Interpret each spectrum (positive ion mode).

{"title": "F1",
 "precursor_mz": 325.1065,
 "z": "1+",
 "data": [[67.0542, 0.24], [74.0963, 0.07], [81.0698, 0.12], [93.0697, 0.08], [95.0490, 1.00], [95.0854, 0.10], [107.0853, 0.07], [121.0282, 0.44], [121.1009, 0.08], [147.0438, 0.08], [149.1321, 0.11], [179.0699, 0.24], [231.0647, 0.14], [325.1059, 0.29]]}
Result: Ion formula C19H17O5+; adduct and structure open. RT = 269 s.
Annotated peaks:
  67.0542: C5H7+
  81.0698: C6H9+
  93.0697: C7H9+
  95.0490: C6H7O+
  95.0854: C7H11+
  107.0853: C8H11+
  121.0282: C7H5O2+
  147.0438: C9H7O2+
  179.0699: C10H11O3+
  231.0647: C13H11O4+ loss of C6H6O
  325.1059: precursor

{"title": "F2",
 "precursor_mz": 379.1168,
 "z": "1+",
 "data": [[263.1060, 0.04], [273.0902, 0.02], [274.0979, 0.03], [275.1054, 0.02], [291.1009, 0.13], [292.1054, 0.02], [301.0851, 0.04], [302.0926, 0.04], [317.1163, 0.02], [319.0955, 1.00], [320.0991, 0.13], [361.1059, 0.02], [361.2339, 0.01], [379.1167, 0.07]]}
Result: Ion formula C22H19O6+; adduct and structure open. RT = 270 s.
Annotated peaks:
  263.1060: C18H15O2+
  291.1009: C19H15O3+ loss of C3H4O3
  319.0955: C20H15O4+ loss of C2H4O2
  379.1167: precursor

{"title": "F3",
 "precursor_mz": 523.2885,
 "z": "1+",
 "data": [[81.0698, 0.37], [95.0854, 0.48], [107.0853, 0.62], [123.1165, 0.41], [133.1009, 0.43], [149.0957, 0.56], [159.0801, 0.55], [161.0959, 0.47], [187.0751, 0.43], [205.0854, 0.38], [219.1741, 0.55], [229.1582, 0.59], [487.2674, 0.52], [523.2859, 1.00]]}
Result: Unknown. RT = 274 s

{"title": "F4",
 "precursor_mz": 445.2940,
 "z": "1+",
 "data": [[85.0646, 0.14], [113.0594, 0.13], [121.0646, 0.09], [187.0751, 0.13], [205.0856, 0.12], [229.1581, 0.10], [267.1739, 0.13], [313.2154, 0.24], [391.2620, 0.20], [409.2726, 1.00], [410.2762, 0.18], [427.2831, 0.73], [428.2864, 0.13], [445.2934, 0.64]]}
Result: Ion formula C27H41O5+; adduct and structure open. RT = 274 s.
Annotated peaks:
  85.0646: C5H9O+
  113.0594: C6H9O2+
  121.0646: C8H9O+
  187.0751: C12H11O2+
  205.0856: C12H13O3+
  229.1581: C16H21O+
  267.1739: C19H23O+
  313.2154: C21H29O2+
  391.2620: C27H35O2+ loss of 3 H2O
  409.2726: C27H37O3+ loss of 2 H2O
  427.2831: C27H39O4+ loss of H2O
  445.2934: precursor

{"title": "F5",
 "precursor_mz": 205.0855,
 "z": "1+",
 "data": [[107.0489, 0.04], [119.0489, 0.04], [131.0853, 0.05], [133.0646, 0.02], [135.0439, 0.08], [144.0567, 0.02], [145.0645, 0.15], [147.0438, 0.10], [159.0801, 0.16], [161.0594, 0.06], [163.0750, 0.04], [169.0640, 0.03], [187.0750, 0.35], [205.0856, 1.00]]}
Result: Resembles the [M+H-H2O]+ spectrum of 8-hydroxy-3-(4-oxopentyl)-3,4-dihydroisochromen-1-one (CC(=O)CCCC1Cc2cccc(O)c2C(=O)O1, m/z 231.1016); the precursor differs by -C2H2. Ion formula C12H13O3+. Treat the relationship as a lead only. Possibly an in-source product of F3. RT = 276 s.
Annotated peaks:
  107.0489: C7H7O+ loss of C5H6O2
  119.0489: C8H7O+ loss of C4H6O2
  131.0853: C10H11+ loss of C2H2O3
  133.0646: C9H9O+ loss of C3H4O2
  135.0439: C8H7O2+ loss of C4H6O
  145.0645: C10H9O+ loss of C2H4O2
  147.0438: C9H7O2+ loss of C3H6O
  159.0801: C11H11O+ loss of CH2O2
  161.0594: C10H9O2+ loss of C2H4O
  163.0750: C10H11O2+ loss of C2H2O
  169.0640: C12H9O+ loss of 2 H2O
  187.0750: C12H11O2+ loss of H2O
  205.0856: precursor

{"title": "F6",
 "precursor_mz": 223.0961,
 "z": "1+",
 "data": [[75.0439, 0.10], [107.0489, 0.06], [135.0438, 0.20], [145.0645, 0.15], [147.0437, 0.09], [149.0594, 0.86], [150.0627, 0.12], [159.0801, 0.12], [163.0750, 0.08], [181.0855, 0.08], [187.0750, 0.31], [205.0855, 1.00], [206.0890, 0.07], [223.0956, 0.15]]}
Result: C12H15O4+; most likely C12H14O4 as [M+H]+. No structure assigned. RT = 276 s.
Annotated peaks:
  75.0439: C3H7O2+
  107.0489: C7H7O+
  135.0438: C8H7O2+ loss of C4H8O2
  145.0645: C10H9O+ loss of C2H6O3
  147.0437: C9H7O2+ loss of C3H8O2
  149.0594: C9H9O2+ loss of C3H6O2
  159.0801: C11H11O+ loss of CH2O2 + H2O
  163.0750: C10H11O2+ loss of C2H4O2
  181.0855: C10H13O3+ loss of C2H2O
  187.0750: C12H11O2+ loss of 2 H2O
  205.0855: C12H13O3+ loss of H2O
  223.0956: precursor

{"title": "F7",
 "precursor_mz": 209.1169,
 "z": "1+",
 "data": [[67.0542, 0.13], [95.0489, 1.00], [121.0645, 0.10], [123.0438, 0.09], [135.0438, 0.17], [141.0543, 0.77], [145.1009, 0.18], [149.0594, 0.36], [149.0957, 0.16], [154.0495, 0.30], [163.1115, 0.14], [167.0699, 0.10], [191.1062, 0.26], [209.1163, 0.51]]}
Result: Ion formula C12H17O3+; adduct and structure open. RT = 277 s.
Annotated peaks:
  67.0542: C5H7+
  95.0489: C6H7O+
  121.0645: C8H9O+ loss of C4H8O2
  123.0438: C7H7O2+ loss of C5H10O
  135.0438: C8H7O2+ loss of C4H10O
  141.0543: C7H9O3+ loss of C5H8
  145.1009: C11H13+ loss of CH2O2 + H2O
  149.0594: C9H9O2+ loss of C3H8O
  149.0957: C10H13O+ loss of C2H4O2
  163.1115: C11H15O+ loss of CH2O2
  167.0699: C9H11O3+ loss of C3H6
  191.1062: C12H15O2+ loss of H2O
  209.1163: precursor

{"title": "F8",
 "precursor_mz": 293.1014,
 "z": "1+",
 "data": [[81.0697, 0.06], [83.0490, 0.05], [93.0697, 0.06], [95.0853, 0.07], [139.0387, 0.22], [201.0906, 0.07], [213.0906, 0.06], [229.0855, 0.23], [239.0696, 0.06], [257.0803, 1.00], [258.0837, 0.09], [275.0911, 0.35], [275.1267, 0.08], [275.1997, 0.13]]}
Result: Level 3: C15H16O6 | [M+H]+ | Altenuene or isomer | COc1cc(O)c2c(c1)C1=CC(O)C(O)CC1(C)OC2=O. (Organoheterocyclic compounds > Benzopyrans). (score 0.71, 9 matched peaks). RT = 277 s.
Annotated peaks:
  201.0906: C13H13O2+ loss of C2H4O4
  213.0906: C14H13O2+ loss of CH4O4
  229.0855: C14H13O3+ loss of CH2O2 + H2O
  239.0696: C15H11O3+ loss of 3 H2O
  257.0803: C15H13O4+ loss of 2 H2O
  275.0911: C15H15O5+ loss of H2O

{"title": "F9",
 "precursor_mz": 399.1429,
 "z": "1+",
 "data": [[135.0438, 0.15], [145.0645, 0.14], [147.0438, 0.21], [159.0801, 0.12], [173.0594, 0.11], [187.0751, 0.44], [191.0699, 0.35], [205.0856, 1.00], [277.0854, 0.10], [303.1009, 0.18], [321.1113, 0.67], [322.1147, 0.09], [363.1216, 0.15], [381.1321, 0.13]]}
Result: C22H23O7+; most likely C22H22O7 as [M+H]+. No structure assigned. RT = 277 s.
Annotated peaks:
  135.0438: C8H7O2+
  145.0645: C10H9O+
  147.0438: C9H7O2+
  159.0801: C11H11O+
  173.0594: C11H9O2+
  187.0751: C12H11O2+
  191.0699: C11H11O3+
  205.0856: C12H13O3+
  277.0854: C18H13O3+
  303.1009: C20H15O3+ loss of C2H8O4
  321.1113: C20H17O4+ loss of C2H6O3
  363.1216: C22H19O5+ loss of 2 H2O
  381.1321: C22H21O6+ loss of H2O

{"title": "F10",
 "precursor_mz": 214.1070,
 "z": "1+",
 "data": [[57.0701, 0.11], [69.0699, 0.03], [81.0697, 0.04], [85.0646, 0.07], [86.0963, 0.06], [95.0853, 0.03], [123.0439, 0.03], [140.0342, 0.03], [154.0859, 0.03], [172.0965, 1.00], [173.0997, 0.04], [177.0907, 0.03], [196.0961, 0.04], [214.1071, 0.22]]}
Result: Ion formula C10H16NO4+; adduct and structure open. RT = 284 s.
Annotated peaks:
  57.0701: C4H9+
  85.0646: C5H9O+
  86.0963: C5H12N+
  172.0965: C8H14NO3+ loss of C2H2O
  196.0961: C10H14NO3+ loss of H2O
  214.1071: precursor

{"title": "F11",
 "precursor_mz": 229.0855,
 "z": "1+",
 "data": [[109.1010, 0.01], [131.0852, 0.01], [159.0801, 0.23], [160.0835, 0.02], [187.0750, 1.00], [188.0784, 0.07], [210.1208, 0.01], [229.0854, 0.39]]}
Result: Ion formula C14H13O3+; adduct and structure open. RT = 284 s.
Annotated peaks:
  159.0801: C11H11O+ loss of C3H2O2
  187.0750: C12H11O2+ loss of C2H2O
  229.0854: precursor

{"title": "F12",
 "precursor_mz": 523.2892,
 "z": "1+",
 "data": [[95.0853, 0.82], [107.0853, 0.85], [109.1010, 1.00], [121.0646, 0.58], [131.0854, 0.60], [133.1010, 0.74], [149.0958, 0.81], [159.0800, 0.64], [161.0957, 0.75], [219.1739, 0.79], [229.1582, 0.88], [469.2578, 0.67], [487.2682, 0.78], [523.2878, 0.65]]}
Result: Ion formula C28H43O9+; adduct and structure open. RT = 285 s.
Annotated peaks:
  95.0853: C7H11+
  107.0853: C8H11+
  109.1010: C8H13+
  121.0646: C8H9O+
  131.0854: C10H11+
  133.1010: C10H13+
  149.0958: C10H13O+
  159.0800: C11H11O+
  161.0957: C11H13O+
  219.1739: C15H23O+
  229.1582: C16H21O+
  469.2578: C28H37O6+ loss of 3 H2O
  487.2682: C28H39O7+ loss of 2 H2O
  523.2878: precursor

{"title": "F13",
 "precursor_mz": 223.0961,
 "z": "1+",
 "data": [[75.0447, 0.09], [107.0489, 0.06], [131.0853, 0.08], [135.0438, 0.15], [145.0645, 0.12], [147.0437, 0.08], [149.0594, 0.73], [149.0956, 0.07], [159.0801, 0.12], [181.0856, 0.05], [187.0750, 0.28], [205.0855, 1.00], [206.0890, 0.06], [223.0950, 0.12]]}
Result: C12H15O4+; most likely C12H14O4 as [M+H]+. No structure assigned. RT = 286 s.
Annotated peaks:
  75.0447: C3H7O2+
  107.0489: C7H7O+
  131.0853: C10H11+ loss of C2H4O4
  135.0438: C8H7O2+ loss of C4H8O2
  145.0645: C10H9O+ loss of C2H6O3
  147.0437: C9H7O2+ loss of C3H8O2
  149.0594: C9H9O2+ loss of C3H6O2
  149.0956: C10H13O+ loss of C2H2O3
  159.0801: C11H11O+ loss of CH2O2 + H2O
  181.0856: C10H13O3+ loss of C2H2O
  187.0750: C12H11O2+ loss of 2 H2O
  205.0855: C12H13O3+ loss of H2O
  223.0950: precursor

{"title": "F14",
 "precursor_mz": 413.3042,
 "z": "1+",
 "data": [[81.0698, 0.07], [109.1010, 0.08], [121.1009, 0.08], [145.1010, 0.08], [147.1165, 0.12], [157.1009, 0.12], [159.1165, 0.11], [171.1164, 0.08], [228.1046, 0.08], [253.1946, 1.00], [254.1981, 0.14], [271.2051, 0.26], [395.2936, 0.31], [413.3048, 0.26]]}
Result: Level 3: related to the [M+H-H2O]+ ion of diosgenin, CC1CCC2(OC1)OC1CC3C4CC=C5CC(O)CCC5(C)C4CCC3(C)C1C2C, with +O (+15.9949 Da). That gives C27H41O3+. Treat the relationship as a lead only. RT = 290 s.
Annotated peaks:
  81.0698: C6H9+
  109.1010: C8H13+
  121.1009: C9H13+
  145.1010: C11H13+
  147.1165: C11H15+
  157.1009: C12H13+
  159.1165: C12H15+
  171.1164: C13H15+
  253.1946: C19H25+
  271.2051: C19H27O+
  395.2936: C27H39O2+ loss of H2O
  413.3048: precursor

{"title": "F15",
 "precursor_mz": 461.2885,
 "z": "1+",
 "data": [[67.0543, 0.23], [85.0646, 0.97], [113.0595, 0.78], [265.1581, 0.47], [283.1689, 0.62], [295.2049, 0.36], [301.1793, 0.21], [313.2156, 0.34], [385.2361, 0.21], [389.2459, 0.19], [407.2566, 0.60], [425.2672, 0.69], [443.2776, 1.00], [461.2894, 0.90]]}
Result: Ion formula C27H41O6+; adduct and structure open. RT = 291 s.
Annotated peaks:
  67.0543: C5H7+
  85.0646: C5H9O+
  113.0595: C6H9O2+
  283.1689: C19H23O2+
  295.2049: C21H27O+
  301.1793: C19H25O3+
  313.2156: C21H29O2+
  385.2361: C24H33O4+ loss of C3H8O2
  389.2459: C27H33O2+ loss of H8O4
  407.2566: C27H35O3+ loss of 3 H2O
  425.2672: C27H37O4+ loss of 2 H2O
  443.2776: C27H39O5+ loss of H2O
  461.2894: precursor

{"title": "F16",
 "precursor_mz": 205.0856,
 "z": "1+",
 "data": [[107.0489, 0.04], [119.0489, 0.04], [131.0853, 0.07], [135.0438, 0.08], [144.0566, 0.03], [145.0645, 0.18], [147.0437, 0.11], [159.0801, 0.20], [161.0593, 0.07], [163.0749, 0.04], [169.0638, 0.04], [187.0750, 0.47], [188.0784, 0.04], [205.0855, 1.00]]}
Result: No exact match. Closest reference: 8-hydroxy-3-(4-oxopentyl)-3,4-dihydroisochromen-1-one, CC(=O)CCCC1Cc2cccc(O)c2C(=O)O1 ([M+H-H2O]+ 231.1016), shifted by -26.0157 (-C2H2). That gives C12H13O3+. The link is tentative. RT = 291 s.
Annotated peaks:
  107.0489: C7H7O+ loss of C5H6O2
  119.0489: C8H7O+ loss of C4H6O2
  131.0853: C10H11+ loss of C2H2O3
  135.0438: C8H7O2+ loss of C4H6O
  145.0645: C10H9O+ loss of C2H4O2
  147.0437: C9H7O2+ loss of C3H6O
  159.0801: C11H11O+ loss of CH2O2
  161.0593: C10H9O2+ loss of C2H4O
  163.0749: C10H11O2+ loss of C2H2O
  169.0638: C12H9O+ loss of 2 H2O
  187.0750: C12H11O2+ loss of H2O
  205.0855: precursor

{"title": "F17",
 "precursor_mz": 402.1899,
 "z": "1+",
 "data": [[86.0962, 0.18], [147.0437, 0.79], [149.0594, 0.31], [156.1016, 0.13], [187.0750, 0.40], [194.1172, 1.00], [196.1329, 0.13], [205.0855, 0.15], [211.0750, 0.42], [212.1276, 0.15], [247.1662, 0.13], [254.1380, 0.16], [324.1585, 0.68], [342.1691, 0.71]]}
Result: C22H28NO6+; most likely C22H27NO6 as [M+H]+. No structure assigned. RT = 292 s.
Annotated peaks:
  86.0962: C5H12N+
  147.0437: C9H7O2+
  149.0594: C9H9O2+
  156.1016: C8H14NO2+
  187.0750: C12H11O2+
  194.1172: C11H16NO2+
  196.1329: C11H18NO2+
  205.0855: C12H13O3+
  211.0750: C14H11O2+
  212.1276: C11H18NO3+
  254.1380: C13H20NO4+
  324.1585: C20H22NO3+ loss of C2H6O3
  342.1691: C20H24NO4+ loss of C2H4O2

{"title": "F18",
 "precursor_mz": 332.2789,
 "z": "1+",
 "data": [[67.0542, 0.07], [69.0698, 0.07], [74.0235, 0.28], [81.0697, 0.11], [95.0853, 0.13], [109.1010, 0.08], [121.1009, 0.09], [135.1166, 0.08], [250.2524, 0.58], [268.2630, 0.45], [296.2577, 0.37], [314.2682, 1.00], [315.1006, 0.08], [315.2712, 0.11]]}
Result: C18H38NO4+; most likely C18H37NO4 as [M+H]+. No structure assigned. Class: Fatty Acyls. RT = 294 s.
Ranked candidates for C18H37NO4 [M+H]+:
  Simplifungin, CCCCCCC(O)CCCCCCCCC(O)C(N)C(=O)O: 10%
  CCCCCCCCCCCCCC(O)CC(O)C(N)C(=O)O (in silico): 3%
  something else: 87%
Annotated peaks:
  67.0542: C5H7+
  69.0698: C5H9+
  74.0235: C2H4NO2+
  81.0697: C6H9+
  95.0853: C7H11+
  109.1010: C8H13+
  121.1009: C9H13+
  135.1166: C10H15+
  250.2524: C17H32N+ loss of CH6O4
  268.2630: C17H34NO+ loss of CH2O2 + H2O
  296.2577: C18H34NO2+ loss of 2 H2O
  314.2682: C18H36NO3+ loss of H2O

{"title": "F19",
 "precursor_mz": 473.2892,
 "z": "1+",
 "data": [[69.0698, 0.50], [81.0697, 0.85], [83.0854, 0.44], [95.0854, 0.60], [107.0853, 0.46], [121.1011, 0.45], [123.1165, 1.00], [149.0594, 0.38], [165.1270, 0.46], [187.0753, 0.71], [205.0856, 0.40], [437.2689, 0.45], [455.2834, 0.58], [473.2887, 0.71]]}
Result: Ion formula C28H41O6+; adduct and structure open. RT = 294 s.
Annotated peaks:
  69.0698: C5H9+
  81.0697: C6H9+
  83.0854: C6H11+
  95.0854: C7H11+
  107.0853: C8H11+
  121.1011: C9H13+
  123.1165: C9H15+
  149.0594: C9H9O2+
  165.1270: C11H17O+
  187.0753: C12H11O2+
  205.0856: C12H13O3+
  437.2689: C28H37O4+ loss of 2 H2O
  473.2887: precursor

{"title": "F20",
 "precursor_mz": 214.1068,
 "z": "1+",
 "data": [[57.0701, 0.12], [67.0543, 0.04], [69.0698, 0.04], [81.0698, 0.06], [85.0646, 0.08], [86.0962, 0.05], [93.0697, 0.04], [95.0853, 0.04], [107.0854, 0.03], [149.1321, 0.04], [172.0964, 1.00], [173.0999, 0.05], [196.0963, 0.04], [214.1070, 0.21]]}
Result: Ion formula C10H16NO4+; adduct and structure open. RT = 295 s.
Annotated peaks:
  57.0701: C4H9+
  67.0543: C5H7+
  81.0698: C6H9+
  85.0646: C5H9O+
  86.0962: C5H12N+
  93.0697: C7H9+
  172.0964: C8H14NO3+ loss of C2H2O
  214.1070: precursor

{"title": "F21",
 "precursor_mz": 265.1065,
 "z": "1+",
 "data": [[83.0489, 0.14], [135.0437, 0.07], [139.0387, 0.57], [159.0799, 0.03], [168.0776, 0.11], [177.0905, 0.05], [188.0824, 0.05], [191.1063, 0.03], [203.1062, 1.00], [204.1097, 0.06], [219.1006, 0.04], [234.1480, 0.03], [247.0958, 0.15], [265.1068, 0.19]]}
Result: Ion formula C14H17O5+; adduct and structure open. RT = 296 s.
Annotated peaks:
  83.0489: C5H7O+
  135.0437: C8H7O2+
  139.0387: C7H7O3+
  168.0776: C9H12O3+•
  177.0905: C11H13O2+ loss of C3H4O3
  203.1062: C13H15O2+ loss of CH2O3
  219.1006: C13H15O3+ loss of CH2O2
  247.0958: C14H15O4+ loss of H2O
  265.1068: precursor

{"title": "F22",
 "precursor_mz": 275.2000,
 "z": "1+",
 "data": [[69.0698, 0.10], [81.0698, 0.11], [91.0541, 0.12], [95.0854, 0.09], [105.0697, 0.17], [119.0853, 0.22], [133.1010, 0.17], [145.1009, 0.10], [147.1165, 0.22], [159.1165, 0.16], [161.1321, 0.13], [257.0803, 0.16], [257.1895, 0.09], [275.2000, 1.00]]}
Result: Ion formula C18H27O2+; adduct and structure open. Class: Fatty Acyls. RT = 297 s.
Annotated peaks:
  69.0698: C5H9+
  81.0698: C6H9+
  91.0541: C7H7+
  95.0854: C7H11+
  105.0697: C8H9+
  119.0853: C9H11+
  133.1010: C10H13+
  145.1009: C11H13+
  147.1165: C11H15+
  159.1165: C12H15+
  161.1321: C12H17+
  257.1895: C18H25O+ loss of H2O
  275.2000: precursor

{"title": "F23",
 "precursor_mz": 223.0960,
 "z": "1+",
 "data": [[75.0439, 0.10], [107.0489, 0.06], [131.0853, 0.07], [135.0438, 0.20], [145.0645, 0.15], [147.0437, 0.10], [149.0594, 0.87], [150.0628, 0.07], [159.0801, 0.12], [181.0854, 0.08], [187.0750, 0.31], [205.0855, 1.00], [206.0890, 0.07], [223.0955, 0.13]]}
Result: C12H15O4+; most likely C12H14O4 as [M+H]+. No structure assigned. RT = 297 s.
Annotated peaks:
  75.0439: C3H7O2+
  107.0489: C7H7O+
  131.0853: C10H11+ loss of C2H4O4
  135.0438: C8H7O2+ loss of C4H8O2
  145.0645: C10H9O+ loss of C2H6O3
  147.0437: C9H7O2+ loss of C3H8O2
  149.0594: C9H9O2+ loss of C3H6O2
  159.0801: C11H11O+ loss of CH2O2 + H2O
  181.0854: C10H13O3+ loss of C2H2O
  187.0750: C12H11O2+ loss of 2 H2O
  205.0855: C12H13O3+ loss of H2O
  223.0955: precursor

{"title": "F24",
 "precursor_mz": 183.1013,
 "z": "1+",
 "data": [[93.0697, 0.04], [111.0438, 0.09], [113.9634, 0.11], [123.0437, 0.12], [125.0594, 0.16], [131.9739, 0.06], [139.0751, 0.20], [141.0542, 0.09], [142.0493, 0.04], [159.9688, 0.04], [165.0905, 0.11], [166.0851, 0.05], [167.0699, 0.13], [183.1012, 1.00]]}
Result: Ion formula C10H15O3+; adduct and structure open. RT = 299 s.
Annotated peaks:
  93.0697: C7H9+ loss of C3H6O3
  111.0438: C6H7O2+ loss of C4H8O
  123.0437: C7H7O2+ loss of C3H8O
  125.0594: C7H9O2+ loss of C3H6O
  139.0751: C8H11O2+ loss of C2H4O
  141.0542: C7H9O3+ loss of C3H6
  165.0905: C10H13O2+ loss of H2O
  167.0699: C9H11O3+ loss of CH4
  183.1012: precursor

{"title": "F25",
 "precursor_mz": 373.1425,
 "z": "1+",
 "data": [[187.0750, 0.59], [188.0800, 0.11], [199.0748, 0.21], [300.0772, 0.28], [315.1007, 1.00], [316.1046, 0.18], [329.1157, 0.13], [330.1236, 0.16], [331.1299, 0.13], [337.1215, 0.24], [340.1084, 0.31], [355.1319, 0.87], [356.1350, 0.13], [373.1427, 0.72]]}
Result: Ion formula C24H21O4+; adduct and structure open. RT = 299 s.
Annotated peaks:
  187.0750: C12H11O2+
  199.0748: C13H11O2+
  300.0772: C20H12O3+•
  315.1007: C21H15O3+ loss of C3H6O
  329.1157: C22H17O3+ loss of C2H4O
  330.1236: C22H18O3+•
  337.1215: C24H17O2+ loss of 2 H2O
  340.1084: C23H16O3+•
  355.1319: C24H19O3+ loss of H2O
  373.1427: precursor

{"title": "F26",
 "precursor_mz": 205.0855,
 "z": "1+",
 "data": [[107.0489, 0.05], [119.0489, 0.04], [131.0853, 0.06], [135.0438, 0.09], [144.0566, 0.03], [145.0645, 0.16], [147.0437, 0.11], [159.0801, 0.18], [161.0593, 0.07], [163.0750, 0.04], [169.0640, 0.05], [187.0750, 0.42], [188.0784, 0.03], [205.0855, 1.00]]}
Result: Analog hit: 8-hydroxy-3-(4-oxopentyl)-3,4-dihydroisochromen-1-one | CC(=O)CCCC1Cc2cccc(O)c2C(=O)O1 | [M+H-H2O]+ | delta -26.0157 | -C2H2. That gives C12H13O3+. Treat the relationship as a lead only. RT = 302 s.
Annotated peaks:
  107.0489: C7H7O+ loss of C5H6O2
  119.0489: C8H7O+ loss of C4H6O2
  131.0853: C10H11+ loss of C2H2O3
  135.0438: C8H7O2+ loss of C4H6O
  145.0645: C10H9O+ loss of C2H4O2
  147.0437: C9H7O2+ loss of C3H6O
  159.0801: C11H11O+ loss of CH2O2
  161.0593: C10H9O2+ loss of C2H4O
  163.0750: C10H11O2+ loss of C2H2O
  169.0640: C12H9O+ loss of 2 H2O
  187.0750: C12H11O2+ loss of H2O
  205.0855: precursor

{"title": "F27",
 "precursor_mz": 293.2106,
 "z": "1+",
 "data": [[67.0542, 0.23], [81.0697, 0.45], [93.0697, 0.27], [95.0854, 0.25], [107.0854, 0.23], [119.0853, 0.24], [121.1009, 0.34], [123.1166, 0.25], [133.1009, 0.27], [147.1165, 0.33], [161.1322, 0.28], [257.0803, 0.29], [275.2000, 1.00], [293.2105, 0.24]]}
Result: Ion formula C18H29O3+; adduct and structure open. RT = 303 s.
Annotated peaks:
  67.0542: C5H7+
  81.0697: C6H9+
  93.0697: C7H9+
  95.0854: C7H11+
  107.0854: C8H11+
  119.0853: C9H11+
  121.1009: C9H13+
  123.1166: C9H15+
  133.1009: C10H13+
  147.1165: C11H15+
  161.1322: C12H17+
  275.2000: C18H27O2+ loss of H2O
  293.2105: precursor

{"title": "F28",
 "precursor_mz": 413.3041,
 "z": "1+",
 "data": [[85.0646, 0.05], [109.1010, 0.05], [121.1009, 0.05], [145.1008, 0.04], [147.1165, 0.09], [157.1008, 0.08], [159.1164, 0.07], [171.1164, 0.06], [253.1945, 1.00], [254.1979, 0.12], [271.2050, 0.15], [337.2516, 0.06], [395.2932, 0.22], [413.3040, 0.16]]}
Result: Level 3: related to the [M+H-H2O]+ ion of diosgenin, CC1CCC2(OC1)OC1CC3C4CC=C5CC(O)CCC5(C)C4CCC3(C)C1C2C, with +O (+15.9949 Da). Ion formula C27H41O3+. The formula is firmer than the structure. RT = 304 s.
Annotated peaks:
  109.1010: C8H13+
  121.1009: C9H13+
  145.1008: C11H13+
  147.1165: C11H15+
  157.1008: C12H13+
  159.1164: C12H15+
  171.1164: C13H15+
  253.1945: C19H25+
  271.2050: C19H27O+
  395.2932: C27H39O2+ loss of H2O
  413.3040: precursor

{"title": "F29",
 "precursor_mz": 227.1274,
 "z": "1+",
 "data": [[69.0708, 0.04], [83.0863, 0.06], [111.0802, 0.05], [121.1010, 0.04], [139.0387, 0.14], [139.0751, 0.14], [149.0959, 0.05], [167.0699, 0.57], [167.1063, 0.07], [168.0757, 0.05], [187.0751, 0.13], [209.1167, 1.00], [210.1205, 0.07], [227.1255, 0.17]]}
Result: C12H19O4+; most likely C12H18O4 as [M+H]+. No structure assigned. Class: Pyrans. RT = 306 s.
Ranked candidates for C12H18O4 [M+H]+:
  Scopupyrone, COc1cc(C(C)CC(C)O)oc(=O)c1C: 31%
  something else: 69%
Annotated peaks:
  83.0863: C6H11+
  111.0802: C7H11O+
  121.1010: C9H13+
  139.0387: C7H7O3+ loss of C5H12O
  139.0751: C8H11O2+ loss of C4H8O2
  149.0959: C10H13O+ loss of C2H6O3
  167.0699: C9H11O3+ loss of C3H8O
  167.1063: C10H15O2+ loss of C2H4O2
  209.1167: C12H17O3+ loss of H2O
  227.1255: precursor

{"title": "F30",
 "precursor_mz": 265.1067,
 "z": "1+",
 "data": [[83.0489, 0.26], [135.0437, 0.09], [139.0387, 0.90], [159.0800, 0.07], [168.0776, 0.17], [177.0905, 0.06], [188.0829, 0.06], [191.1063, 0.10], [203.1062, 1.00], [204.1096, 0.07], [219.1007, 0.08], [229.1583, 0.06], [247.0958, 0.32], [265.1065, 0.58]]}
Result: C14H17O5+; most likely C14H16O5 as [M+H]+. No structure assigned. RT = 307 s.
Ranked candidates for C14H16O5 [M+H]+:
  Infectopyrone, COc1cc(C(C)=CC(C)=CC(=O)O)oc(=O)c1C: 24%
  COc1cc(C(C)C2OC(=O)C=C2C)oc(=O)c1C: 9%
  something else: 67%
Annotated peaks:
  83.0489: C5H7O+
  135.0437: C8H7O2+
  139.0387: C7H7O3+
  159.0800: C11H11O+
  168.0776: C9H12O3+•
  177.0905: C11H13O2+ loss of C3H4O3
  191.1063: C12H15O2+ loss of C2H2O3
  203.1062: C13H15O2+ loss of CH2O3
  219.1007: C13H15O3+ loss of CH2O2
  247.0958: C14H15O4+ loss of H2O
  265.1065: precursor

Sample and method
Organism or sample type: Alternaria
MS platform: Q Exactive
Material: fungal culture extract
Extract: ethyl acetate
Time: 3 weeks
Method: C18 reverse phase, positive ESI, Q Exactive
Study: Chemical and Genetic Fungal Diversity
Keywords: LCMS, ALTERNARIA
